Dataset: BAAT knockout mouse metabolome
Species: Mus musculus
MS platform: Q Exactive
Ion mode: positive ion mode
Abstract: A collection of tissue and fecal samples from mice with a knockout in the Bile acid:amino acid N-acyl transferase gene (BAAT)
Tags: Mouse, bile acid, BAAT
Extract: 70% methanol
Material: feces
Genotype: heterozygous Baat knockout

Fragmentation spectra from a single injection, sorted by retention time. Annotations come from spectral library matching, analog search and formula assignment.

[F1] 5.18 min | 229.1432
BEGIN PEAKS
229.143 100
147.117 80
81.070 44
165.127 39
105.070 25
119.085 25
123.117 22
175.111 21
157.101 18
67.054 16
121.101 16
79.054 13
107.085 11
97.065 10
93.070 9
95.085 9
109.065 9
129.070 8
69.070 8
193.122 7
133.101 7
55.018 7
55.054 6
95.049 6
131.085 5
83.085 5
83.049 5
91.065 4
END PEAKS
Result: C12H20O4, seen as [M+H]+: FA 12:2;O2.
Peaks: 229.143 C12H21O4+ precursor | 193.122 C12H17O2+ (2 H2O lost) | 175.111 C12H15O+ (3 H2O lost) | 165.127 C11H17O+ (CH2O2 + H2O lost) | 157.101 C12H13+ (H8O4 lost) | 147.117 C11H15+ (CH6O4 lost) | 133.101 C10H13+ (C2H8O4 lost) | 131.085 C10H11+ (C2H10O4 lost) | 129.070 C10H9+ | 123.117 C9H15+ | 121.101 C9H13+ | 119.085 C9H11+ | 109.065 C7H9O+ | 107.085 C8H11+ | 105.070 C8H9+ | 97.065 C6H9O+ | 95.085 C7H11+ | 95.049 C6H7O+ | 93.070 C7H9+ | 83.085 C6H11+ | 83.049 C5H7O+ | 81.070 C6H9+ | 79.054 C6H7+ | 69.070 C5H9+ | 67.054 C5H7+ | 55.054 C4H7+ | 55.018 C3H3O+

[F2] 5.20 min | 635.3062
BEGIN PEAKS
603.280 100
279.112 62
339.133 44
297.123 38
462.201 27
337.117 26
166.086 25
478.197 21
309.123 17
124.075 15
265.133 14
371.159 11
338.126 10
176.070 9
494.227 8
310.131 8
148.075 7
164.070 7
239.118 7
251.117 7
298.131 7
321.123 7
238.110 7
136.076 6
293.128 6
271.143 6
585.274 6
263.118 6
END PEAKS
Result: Likely formula C34H42N4O8 ([M+H]+, ion C34H43N4O8+). Confidence 0.95.
Possible structures for C34H42N4O8 [M+H]+ (probability): CCC1=C(C)C(=O)NC1Cc1[nH]c2c(c1C)C(=O)C(C(=O)OC)C2c1[nH]c(CC2NC(=O)C(CCO)=C2C)c(C)c1CCC(=O)O (in silico) (0.07) | C=CC1=C(C)C(Cc2[nH]c(C3c4[nH]c(CC5NC(=O)C(C)C5CCO)c(C)c4C(=O)C3C(=O)OC)c(CCC(=O)O)c2C)NC1=O (in silico) (0.03) | not listed (0.90)
Peaks: 603.280 C33H39N4O7+ (CH4O lost) | 494.227 C27H32N3O6+ | 478.197 C26H28N3O6+ | 462.201 C26H28N3O5+ | 371.159 C20H23N2O5+ | 339.133 C19H19N2O4+ | 337.117 C19H17N2O4+ | 321.123 C19H17N2O3+ | 309.123 C18H17N2O3+ | 297.123 C17H17N2O3+ | 293.128 C18H17N2O2+ | 279.112 C17H15N2O2+ | 271.143 C16H19N2O2+ | 265.133 C17H17N2O+ | 263.118 C17H15N2O+ | 251.117 C16H15N2O+ | 239.118 C15H15N2O+ | 176.070 C10H10NO2+ | 166.086 C9H12NO2+ | 164.070 C9H10NO2+ | 148.075 C9H10NO+ | 136.076 C8H10NO+ | 124.075 C7H10NO+

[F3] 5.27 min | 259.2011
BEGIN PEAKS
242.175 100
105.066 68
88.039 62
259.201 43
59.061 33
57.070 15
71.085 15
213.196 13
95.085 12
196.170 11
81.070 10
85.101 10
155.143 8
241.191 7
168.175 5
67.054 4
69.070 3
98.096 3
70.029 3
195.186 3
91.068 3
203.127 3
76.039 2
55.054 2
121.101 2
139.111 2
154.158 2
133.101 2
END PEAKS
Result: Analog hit: Asn-C10:0 | CCCCCCCCCC(=O)NC(CC(N)=O)C(=O)O | [M+H]+ | delta -27.9949 | -CO. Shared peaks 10, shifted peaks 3. That gives C13H26N2O3 ([M+H]+). The formula is firmer than the structure.
Peaks: 259.201 C13H27N2O3+ precursor | 242.175 C13H24NO3+ (NH3 lost) | 155.143 C10H19O+ | 105.066 C3H9N2O2+ | 95.085 C7H11+ | 88.039 C3H6NO2+ | 85.101 C6H13+ | 81.070 C6H9+ | 71.085 C5H11+ | 70.029 C3H4NO+ | 69.070 C5H9+ | 67.054 C5H7+ | 59.061 C2H7N2+ | 57.070 C4H9+

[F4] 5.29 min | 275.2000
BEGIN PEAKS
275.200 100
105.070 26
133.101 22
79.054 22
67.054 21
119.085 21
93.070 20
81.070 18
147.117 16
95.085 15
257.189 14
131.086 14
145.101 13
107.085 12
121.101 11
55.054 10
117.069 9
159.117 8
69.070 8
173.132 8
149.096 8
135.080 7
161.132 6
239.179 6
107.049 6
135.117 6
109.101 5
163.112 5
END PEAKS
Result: Ion formula C18H27O2+; adduct and structure open. Confidence 1.00.
Peaks: 275.200 C18H27O2+ precursor | 257.189 C18H25O+ (H2O lost) | 239.179 C18H23+ (2 H2O lost) | 173.132 C13H17+ | 163.112 C11H15O+ | 161.132 C12H17+ | 159.117 C12H15+ | 149.096 C10H13O+ | 147.117 C11H15+ | 145.101 C11H13+ | 135.117 C10H15+ | 135.080 C9H11O+ | 133.101 C10H13+ | 131.086 C10H11+ | 121.101 C9H13+ | 119.085 C9H11+ | 117.069 C9H9+ | 109.101 C8H13+ | 107.085 C8H11+ | 107.049 C7H7O+ | 105.070 C8H9+ | 95.085 C7H11+ | 93.070 C7H9+ | 81.070 C6H9+ | 79.054 C6H7+ | 69.070 C5H9+ | 67.054 C5H7+ | 55.054 C4H7+

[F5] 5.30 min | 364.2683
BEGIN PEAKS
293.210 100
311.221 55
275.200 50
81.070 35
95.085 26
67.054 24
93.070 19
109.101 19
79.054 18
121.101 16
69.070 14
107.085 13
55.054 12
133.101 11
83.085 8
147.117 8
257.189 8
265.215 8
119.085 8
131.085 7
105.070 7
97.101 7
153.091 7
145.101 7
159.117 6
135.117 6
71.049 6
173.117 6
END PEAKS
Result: Likely formula C18H34O6 ([M+NH4]+, ion C18H38NO6+). Confidence 1.00.
Possible structures for C18H34O6 [M+NH4]+ (probability): Phloionic acid, O=C(O)CCCCCCCC(O)C(O)CCCCCCCC(=O)O (0.46) | not listed (0.54)
Peaks: 311.221 C18H31O4+ (2 H2O + NH3 lost) | 293.210 C18H29O3+ (H9NO3 lost) | 275.200 C18H27O2+ (H11NO4 lost) | 265.215 C17H29O2+ (CH9NO4 lost) | 173.117 C9H17O3+ | 159.117 C12H15+ | 153.091 C9H13O2+ | 147.117 C11H15+ | 145.101 C11H13+ | 135.117 C10H15+ | 133.101 C10H13+ | 131.085 C10H11+ | 121.101 C9H13+ | 119.085 C9H11+ | 109.101 C8H13+ | 107.085 C8H11+ | 105.070 C8H9+ | 97.101 C7H13+ | 95.085 C7H11+ | 93.070 C7H9+ | 83.085 C6H11+ | 81.070 C6H9+ | 79.054 C6H7+ | 71.049 C4H7O+ | 69.070 C5H9+ | 67.054 C5H7+ | 55.054 C4H7+

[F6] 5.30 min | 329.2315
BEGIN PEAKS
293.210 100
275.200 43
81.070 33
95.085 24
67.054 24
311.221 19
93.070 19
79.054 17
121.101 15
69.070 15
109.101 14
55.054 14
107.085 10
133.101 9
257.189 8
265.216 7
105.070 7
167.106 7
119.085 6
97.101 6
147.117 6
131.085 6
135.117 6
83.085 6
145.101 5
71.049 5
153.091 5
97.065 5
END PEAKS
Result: Ion formula C18H33O5+; adduct and structure open. Class: Fatty Acyls. Confidence 1.00.
Peaks: 311.221 C18H31O4+ (H2O lost) | 293.210 C18H29O3+ (2 H2O lost) | 275.200 C18H27O2+ (3 H2O lost) | 265.216 C17H29O2+ (CH2O2 + H2O lost) | 257.189 C18H25O+ (H8O4 lost) | 167.106 C10H15O2+ | 153.091 C9H13O2+ | 147.117 C11H15+ | 145.101 C11H13+ | 135.117 C10H15+ | 133.101 C10H13+ | 131.085 C10H11+ | 121.101 C9H13+ | 119.085 C9H11+ | 109.101 C8H13+ | 107.085 C8H11+ | 105.070 C8H9+ | 97.101 C7H13+ | 97.065 C6H9O+ | 95.085 C7H11+ | 93.070 C7H9+ | 83.085 C6H11+ | 81.070 C6H9+ | 79.054 C6H7+ | 71.049 C4H7O+ | 69.070 C5H9+ | 67.054 C5H7+ | 55.054 C4H7+

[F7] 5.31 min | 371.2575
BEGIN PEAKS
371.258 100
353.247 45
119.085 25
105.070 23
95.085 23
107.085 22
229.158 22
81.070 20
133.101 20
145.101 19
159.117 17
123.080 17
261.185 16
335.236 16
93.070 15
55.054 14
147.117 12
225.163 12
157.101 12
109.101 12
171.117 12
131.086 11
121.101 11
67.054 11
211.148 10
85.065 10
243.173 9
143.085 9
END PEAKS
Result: Ion formula probably C24H35O3+. May be an in-source fragment. Confidence 0.80.
Peaks: 371.258 C24H35O3+ precursor | 353.247 C24H33O2+ (H2O lost) | 335.236 C24H31O+ (2 H2O lost) | 261.185 C17H25O2+ | 229.158 C16H21O+ | 225.163 C17H21+ | 211.148 C16H19+ | 171.117 C13H15+ | 159.117 C12H15+ | 157.101 C12H13+ | 147.117 C11H15+ | 145.101 C11H13+ | 143.085 C11H11+ | 133.101 C10H13+ | 131.086 C10H11+ | 123.080 C8H11O+ | 121.101 C9H13+ | 119.085 C9H11+ | 109.101 C8H13+ | 107.085 C8H11+ | 105.070 C8H9+ | 95.085 C7H11+ | 93.070 C7H9+ | 85.065 C5H9O+ | 81.070 C6H9+ | 67.054 C5H7+ | 55.054 C4H7+

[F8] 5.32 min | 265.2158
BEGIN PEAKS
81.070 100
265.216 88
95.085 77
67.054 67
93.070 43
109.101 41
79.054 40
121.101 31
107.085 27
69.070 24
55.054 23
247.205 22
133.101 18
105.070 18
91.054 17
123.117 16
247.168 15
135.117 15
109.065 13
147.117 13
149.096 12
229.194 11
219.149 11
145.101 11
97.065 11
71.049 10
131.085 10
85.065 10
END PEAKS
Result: Ion formula C17H29O2+; adduct and structure open. Class: Fatty Acyls. Confidence 1.00.
Peaks: 265.216 C17H29O2+ precursor | 247.205 C17H27O+ (H2O lost) | 229.194 C17H25+ (2 H2O lost) | 149.096 C10H13O+ | 147.117 C11H15+ | 145.101 C11H13+ | 135.117 C10H15+ | 133.101 C10H13+ | 131.085 C10H11+ | 123.117 C9H15+ | 121.101 C9H13+ | 109.101 C8H13+ | 109.065 C7H9O+ | 107.085 C8H11+ | 105.070 C8H9+ | 97.065 C6H9O+ | 95.085 C7H11+ | 93.070 C7H9+ | 91.054 C7H7+ | 85.065 C5H9O+ | 81.070 C6H9+ | 79.054 C6H7+ | 71.049 C4H7O+ | 69.070 C5H9+ | 67.054 C5H7+ | 55.054 C4H7+

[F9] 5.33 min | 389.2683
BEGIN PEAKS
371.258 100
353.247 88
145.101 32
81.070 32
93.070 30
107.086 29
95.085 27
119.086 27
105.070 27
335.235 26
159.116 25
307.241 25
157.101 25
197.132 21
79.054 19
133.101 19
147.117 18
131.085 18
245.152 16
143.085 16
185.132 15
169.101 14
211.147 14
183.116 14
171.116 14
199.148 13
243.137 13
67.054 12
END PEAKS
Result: Ion formula C24H37O4+; adduct and structure open. May be an in-source fragment. Confidence 1.00.
Peaks: 371.258 C24H35O3+ (H2O lost) | 353.247 C24H33O2+ (2 H2O lost) | 307.241 C23H31+ (CH6O4 lost) | 245.152 C16H21O2+ | 243.137 C16H19O2+ | 211.147 C16H19+ | 199.148 C15H19+ | 197.132 C15H17+ | 185.132 C14H17+ | 183.116 C14H15+ | 171.116 C13H15+ | 169.101 C13H13+ | 159.116 C12H15+ | 157.101 C12H13+ | 147.117 C11H15+ | 145.101 C11H13+ | 143.085 C11H11+ | 133.101 C10H13+ | 131.085 C10H11+ | 119.086 C9H11+ | 107.086 C8H11+ | 105.070 C8H9+ | 95.085 C7H11+ | 93.070 C7H9+ | 81.070 C6H9+ | 79.054 C6H7+ | 67.054 C5H7+

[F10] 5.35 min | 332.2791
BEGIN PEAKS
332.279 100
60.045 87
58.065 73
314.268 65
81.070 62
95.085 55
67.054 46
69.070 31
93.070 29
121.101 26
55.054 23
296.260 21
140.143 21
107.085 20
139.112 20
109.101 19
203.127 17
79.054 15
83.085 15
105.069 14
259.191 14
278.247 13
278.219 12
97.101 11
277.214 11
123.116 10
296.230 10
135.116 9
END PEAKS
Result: Likely formula C18H37NO4 ([M+H]+, ion C18H38NO4+). Confidence 0.90.
Possible structures for C18H37NO4 [M+H]+ (probability): OCC(O)CCCCCCCCCCC1CCC(O)C(CO)N1 (0.12) | not listed (0.88)
Peaks: 332.279 C18H38NO4+ precursor | 314.268 C18H36NO3+ (H2O lost) | 278.247 C18H32NO+ (3 H2O lost) | 259.191 C14H27O4+ (C4H11N lost) | 203.127 C10H19O4+ | 140.143 C9H18N+ | 139.112 C9H15O+ | 135.116 C10H15+ | 123.116 C9H15+ | 121.101 C9H13+ | 109.101 C8H13+ | 107.085 C8H11+ | 105.069 C8H9+ | 97.101 C7H13+ | 95.085 C7H11+ | 93.070 C7H9+ | 83.085 C6H11+ | 81.070 C6H9+ | 79.054 C6H7+ | 69.070 C5H9+ | 67.054 C5H7+ | 60.045 C2H6NO+ | 58.065 C3H8N+ | 55.054 C4H7+

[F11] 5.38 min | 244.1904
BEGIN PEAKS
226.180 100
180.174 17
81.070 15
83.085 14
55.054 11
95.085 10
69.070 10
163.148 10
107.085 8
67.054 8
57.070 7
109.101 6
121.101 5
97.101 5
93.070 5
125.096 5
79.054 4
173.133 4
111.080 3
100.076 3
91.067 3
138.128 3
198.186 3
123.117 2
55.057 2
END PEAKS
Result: Likely formula C13H25NO3 ([M+H]+, ion C13H26NO3+). Class: Fatty Acyls. Confidence 0.97.
Possible structures for C13H25NO3 [M+H]+ (probability): 13-amino-13-oxotridecanoic acid, NC(=O)CCCCCCCCCCCC(=O)O (in silico) (0.21) | not listed (0.79)
Peaks: 226.180 C13H24NO2+ (H2O lost) | 180.174 C12H22N+ (CH2O2 + H2O lost) | 163.148 C12H19+ (CH7NO3 lost) | 125.096 C8H13O+ | 121.101 C9H13+ | 109.101 C8H13+ | 107.085 C8H11+ | 97.101 C7H13+ | 95.085 C7H11+ | 93.070 C7H9+ | 83.085 C6H11+ | 81.070 C6H9+ | 79.054 C6H7+ | 69.070 C5H9+ | 67.054 C5H7+ | 57.070 C4H9+ | 55.054 C4H7+

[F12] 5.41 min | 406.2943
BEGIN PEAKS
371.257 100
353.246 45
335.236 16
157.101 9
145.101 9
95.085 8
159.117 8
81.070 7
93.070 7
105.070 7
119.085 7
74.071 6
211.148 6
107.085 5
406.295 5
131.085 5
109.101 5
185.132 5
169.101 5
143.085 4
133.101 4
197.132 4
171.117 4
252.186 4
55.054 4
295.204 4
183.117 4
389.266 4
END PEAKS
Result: Ion formula C24H40NO4+; adduct and structure open. Class: Steroids and steroid derivatives. Confidence 1.00.
Peaks: 406.295 C24H40NO4+ precursor | 371.257 C24H35O3+ (H2O + NH3 lost) | 353.246 C24H33O2+ (2 H2O + NH3 lost) | 335.236 C24H31O+ (H9NO3 lost) | 211.148 C16H19+ | 197.132 C15H17+ | 185.132 C14H17+ | 169.101 C13H13+ | 159.117 C12H15+ | 157.101 C12H13+ | 145.101 C11H13+ | 143.085 C11H11+ | 133.101 C10H13+ | 131.085 C10H11+ | 119.085 C9H11+ | 109.101 C8H13+ | 107.085 C8H11+ | 105.070 C8H9+ | 95.085 C7H11+ | 93.070 C7H9+ | 81.070 C6H9+

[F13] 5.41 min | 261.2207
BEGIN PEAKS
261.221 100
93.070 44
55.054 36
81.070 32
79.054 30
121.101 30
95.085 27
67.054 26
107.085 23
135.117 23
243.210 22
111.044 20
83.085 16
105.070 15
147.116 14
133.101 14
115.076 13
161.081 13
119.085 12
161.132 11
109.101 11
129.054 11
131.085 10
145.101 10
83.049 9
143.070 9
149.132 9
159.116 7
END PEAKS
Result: Ion formula C18H29O+; adduct and structure open. Confidence 1.00.
Peaks: 261.221 C18H29O+ precursor | 243.210 C18H27+ (H2O lost) | 161.132 C12H17+ | 159.116 C12H15+ | 149.132 C11H17+ | 147.116 C11H15+ | 145.101 C11H13+ | 135.117 C10H15+ | 133.101 C10H13+ | 131.085 C10H11+ | 121.101 C9H13+ | 119.085 C9H11+ | 109.101 C8H13+ | 107.085 C8H11+ | 105.070 C8H9+ | 95.085 C7H11+ | 93.070 C7H9+ | 83.085 C6H11+ | 83.049 C5H7O+ | 81.070 C6H9+ | 79.054 C6H7+ | 67.054 C5H7+ | 55.054 C4H7+

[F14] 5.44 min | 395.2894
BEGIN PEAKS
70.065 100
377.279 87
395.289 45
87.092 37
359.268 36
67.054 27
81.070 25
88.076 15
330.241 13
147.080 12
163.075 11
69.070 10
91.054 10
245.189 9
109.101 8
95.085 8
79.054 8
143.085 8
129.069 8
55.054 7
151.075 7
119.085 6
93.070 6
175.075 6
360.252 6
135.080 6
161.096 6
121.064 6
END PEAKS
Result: Likely formula C22H38N2O4 ([M+H]+, ion C22H39N2O4+). Confidence 0.82.
Peaks: 395.289 C22H39N2O4+ precursor | 377.279 C22H37N2O3+ (H2O lost) | 360.252 C22H34NO3+ (H2O + NH3 lost) | 359.268 C22H35N2O2+ (2 H2O lost) | 330.241 C21H32NO2+ (CH7NO2 lost) | 245.189 C17H25O+ | 175.075 C11H11O2+ | 163.075 C10H11O2+ | 161.096 C11H13O+ | 151.075 C9H11O2+ | 147.080 C10H11O+ | 143.085 C11H11+ | 135.080 C9H11O+ | 129.069 C10H9+ | 121.064 C8H9O+ | 119.085 C9H11+ | 109.101 C8H13+ | 95.085 C7H11+ | 93.070 C7H9+ | 91.054 C7H7+ | 88.076 C4H10NO+ | 87.092 C4H11N2+ | 81.070 C6H9+ | 79.054 C6H7+ | 70.065 C4H8N+ | 69.070 C5H9+ | 67.054 C5H7+ | 55.054 C4H7+

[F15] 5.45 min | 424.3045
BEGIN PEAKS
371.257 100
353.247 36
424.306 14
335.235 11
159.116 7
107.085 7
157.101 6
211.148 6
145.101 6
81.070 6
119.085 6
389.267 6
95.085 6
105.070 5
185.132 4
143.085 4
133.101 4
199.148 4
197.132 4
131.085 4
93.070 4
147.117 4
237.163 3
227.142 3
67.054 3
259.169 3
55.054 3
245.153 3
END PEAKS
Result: Putatively 3-Dehydrocholic acid (C24H38O5, [M+NH4]+): C1C(=O)CCC2(C)C1CC(O)C1C2CC(O)C2(C)C(C(C)CCC(=O)O)CCC12.
Peaks: 424.306 C24H42NO5+ precursor | 371.257 C24H35O3+ (2 H2O + NH3 lost) | 353.247 C24H33O2+ (H9NO3 lost) | 335.235 C24H31O+ (H11NO4 lost) | 227.142 C16H19O+ | 211.148 C16H19+ | 199.148 C15H19+ | 197.132 C15H17+ | 185.132 C14H17+ | 159.116 C12H15+ | 157.101 C12H13+ | 147.117 C11H15+ | 145.101 C11H13+ | 143.085 C11H11+ | 133.101 C10H13+ | 131.085 C10H11+ | 119.085 C9H11+ | 107.085 C8H11+ | 105.070 C8H9+ | 95.085 C7H11+ | 93.070 C7H9+ | 81.070 C6H9+ | 67.054 C5H7+ | 55.054 C4H7+

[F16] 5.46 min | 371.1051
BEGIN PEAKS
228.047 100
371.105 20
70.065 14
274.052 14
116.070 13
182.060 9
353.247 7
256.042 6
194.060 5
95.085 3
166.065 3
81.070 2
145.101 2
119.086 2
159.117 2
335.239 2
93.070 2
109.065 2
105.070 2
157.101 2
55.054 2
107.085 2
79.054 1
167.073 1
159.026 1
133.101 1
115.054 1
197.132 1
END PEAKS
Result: Ion formula C19H19N2O4S+; adduct and structure open. Confidence 0.97.
Peaks: 371.105 C19H19N2O4S+ precursor | 274.052 C14H12NO3S+ (C5H7NO lost) | 256.042 C14H10NO2S+ | 228.047 C13H10NOS+ | 194.060 C13H8NO+ | 182.060 C12H8NO+ | 116.070 C5H10NO2+ | 70.065 C4H8N+

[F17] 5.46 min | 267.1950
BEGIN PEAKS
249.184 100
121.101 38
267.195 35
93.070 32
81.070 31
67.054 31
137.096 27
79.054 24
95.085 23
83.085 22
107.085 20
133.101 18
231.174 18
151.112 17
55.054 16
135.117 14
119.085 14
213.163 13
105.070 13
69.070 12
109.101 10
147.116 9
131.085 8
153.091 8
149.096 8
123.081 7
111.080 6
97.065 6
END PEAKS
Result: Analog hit: FA 18:2;O3 | [M+H-2H2O]+ | delta -26.0157 | -C2H2. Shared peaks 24, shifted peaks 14. Ion formula C16H27O3+. Treat the relationship as a lead only.
Peaks: 267.195 C16H27O3+ precursor | 249.184 C16H25O2+ (H2O lost) | 231.174 C16H23O+ (2 H2O lost) | 213.163 C16H21+ (3 H2O lost) | 151.112 C10H15O+ | 149.096 C10H13O+ | 147.116 C11H15+ | 137.096 C9H13O+ | 135.117 C10H15+ | 133.101 C10H13+ | 131.085 C10H11+ | 123.081 C8H11O+ | 121.101 C9H13+ | 119.085 C9H11+ | 111.080 C7H11O+ | 109.101 C8H13+ | 107.085 C8H11+ | 105.070 C8H9+ | 97.065 C6H9O+ | 95.085 C7H11+ | 93.070 C7H9+ | 83.085 C6H11+ | 81.070 C6H9+ | 79.054 C6H7+ | 69.070 C5H9+ | 67.054 C5H7+ | 55.054 C4H7+

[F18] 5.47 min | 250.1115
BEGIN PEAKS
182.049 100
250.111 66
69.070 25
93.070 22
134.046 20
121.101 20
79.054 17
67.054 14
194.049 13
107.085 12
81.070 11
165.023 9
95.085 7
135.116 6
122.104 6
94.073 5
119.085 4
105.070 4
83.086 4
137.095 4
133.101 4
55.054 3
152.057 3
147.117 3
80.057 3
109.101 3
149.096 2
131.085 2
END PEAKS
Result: Likely formula C11H15N5S ([M+H]+, ion C11H16N5S+). Confidence 0.95.
Possible structures for C11H15N5S [M+H]+ (probability): N-(3-methylbut-2-enyl)-2-methylsulfanyl-7H-purin-6-amine, CSc1nc(NCC=C(C)C)c2[nH]cnc2n1 (0.52) | not listed (0.48)
Peaks: 250.111 C11H16N5S+ precursor | 194.049 C7H8N5S+ (C4H8 lost) | 182.049 C6H8N5S+ (C5H8 lost) | 165.023 C6H5N4S+ (C5H11N lost) | 134.046 C5H4N5+ | 107.085 C8H11+ | 105.070 C8H9+ | 95.085 C7H11+ | 93.070 C7H9+ | 83.086 C6H11+ | 81.070 C6H9+ | 79.054 C6H7+ | 69.070 C5H9+ | 67.054 C5H7+

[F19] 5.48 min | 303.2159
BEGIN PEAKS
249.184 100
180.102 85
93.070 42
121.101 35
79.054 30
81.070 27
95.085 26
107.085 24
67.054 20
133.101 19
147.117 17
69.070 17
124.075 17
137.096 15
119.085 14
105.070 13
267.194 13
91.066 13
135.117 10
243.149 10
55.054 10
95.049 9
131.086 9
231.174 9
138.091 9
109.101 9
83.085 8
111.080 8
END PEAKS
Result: Likely formula C16H30O5 ([M+H]+, ion C16H31O5+). Class: Fatty Acyls. Confidence 0.94.
Peaks: 267.194 C16H27O3+ (2 H2O lost) | 249.184 C16H25O2+ (3 H2O lost) | 231.174 C16H23O+ (H8O4 lost) | 147.117 C11H15+ | 137.096 C9H13O+ | 135.117 C10H15+ | 133.101 C10H13+ | 131.086 C10H11+ | 121.101 C9H13+ | 119.085 C9H11+ | 111.080 C7H11O+ | 109.101 C8H13+ | 107.085 C8H11+ | 105.070 C8H9+ | 95.085 C7H11+ | 95.049 C6H7O+ | 93.070 C7H9+ | 83.085 C6H11+ | 81.070 C6H9+ | 79.054 C6H7+ | 69.070 C5H9+ | 67.054 C5H7+ | 55.054 C4H7+

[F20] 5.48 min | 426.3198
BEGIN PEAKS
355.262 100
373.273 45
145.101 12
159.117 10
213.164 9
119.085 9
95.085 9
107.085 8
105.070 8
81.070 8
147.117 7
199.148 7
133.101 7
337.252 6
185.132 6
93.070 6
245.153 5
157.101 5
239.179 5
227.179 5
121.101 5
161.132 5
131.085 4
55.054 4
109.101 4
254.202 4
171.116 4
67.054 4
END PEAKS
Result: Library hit: cholic acid; C24H40O5; [M+NH4]+; CC(CCC(=O)O)C1CCC2C3C(O)CC4CC(O)CCC4(C)C3CC(O)C12C.
Peaks: 373.273 C24H37O3+ (2 H2O + NH3 lost) | 355.262 C24H35O2+ (H9NO3 lost) | 337.252 C24H33O+ (H11NO4 lost) | 227.179 C17H23+ | 213.164 C16H21+ | 199.148 C15H19+ | 185.132 C14H17+ | 171.116 C13H15+ | 161.132 C12H17+ | 159.117 C12H15+ | 157.101 C12H13+ | 147.117 C11H15+ | 145.101 C11H13+ | 133.101 C10H13+ | 131.085 C10H11+ | 121.101 C9H13+ | 119.085 C9H11+ | 109.101 C8H13+ | 107.085 C8H11+ | 105.070 C8H9+ | 95.085 C7H11+ | 93.070 C7H9+ | 81.070 C6H9+ | 67.054 C5H7+ | 55.054 C4H7+
